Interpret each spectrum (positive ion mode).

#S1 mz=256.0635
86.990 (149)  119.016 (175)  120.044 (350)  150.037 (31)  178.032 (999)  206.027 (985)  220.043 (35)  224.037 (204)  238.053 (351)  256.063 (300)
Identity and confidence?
Likely formula C11H13NO4S ([M+H]+, ion C11H14NO4S+). RT = 2.9 min.
Peak assignments: m/z 86.990 C3H3OS+ (loss of C8H11NO3) | m/z 119.016 C4H7O2S+ (loss of C7H7NO2) | m/z 120.044 C7H6NO+ (loss of C4H8O3S) | m/z 178.032 C9H8NOS+ (loss of C2H6O3) | m/z 206.027 C10H8NO2S+ (loss of CH6O2) | m/z 224.037 C10H10NO3S+ (loss of CH4O) | m/z 238.053 C11H12NO3S+ (loss of H2O) | m/z 256.063 precursor

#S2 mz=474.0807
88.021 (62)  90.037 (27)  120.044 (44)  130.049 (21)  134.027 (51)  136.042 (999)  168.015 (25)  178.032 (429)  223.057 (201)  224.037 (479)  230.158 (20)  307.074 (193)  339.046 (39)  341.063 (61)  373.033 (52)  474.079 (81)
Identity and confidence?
Likely formula C18H23N3O6S3 ([M+H]+, ion C18H24N3O6S3+). Class: Carboxylic acids and derivatives. RT = 2.9 min.
Peak assignments: m/z 88.021 C3H6NS+ | m/z 120.044 C7H6NO+ | m/z 134.027 C4H8NO2S+ | m/z 136.042 C4H10NO2S+ | m/z 178.032 C9H8NOS+ | m/z 224.037 C10H10NO3S+ | m/z 307.074 C14H15N2O4S+ (loss of C4H9NO2S2) | m/z 341.063 C14H17N2O4S2+ (loss of C4H7NO2S) | m/z 373.033 C14H17N2O4S3+ (loss of C4H7NO2) | m/z 474.079 precursor

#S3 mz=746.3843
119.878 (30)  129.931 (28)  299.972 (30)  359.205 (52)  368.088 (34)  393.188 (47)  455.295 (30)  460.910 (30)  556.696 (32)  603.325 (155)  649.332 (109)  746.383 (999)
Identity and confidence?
Likely formula C37H53N7O8 ([M+Na]+, ion C37H53N7NaO8+). Class: Polypeptides. This ion alone may not settle the call. RT = 2.9 min.
Peak assignments: m/z 603.325 C31H44N6NaO5+ (loss of C6H9NO3) | m/z 746.383 precursor

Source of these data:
Organism: Pseudomonas
Instrument: Q Exactive
Study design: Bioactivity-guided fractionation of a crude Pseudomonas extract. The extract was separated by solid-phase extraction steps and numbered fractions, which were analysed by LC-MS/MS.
Title: Fractions Pseudomonas
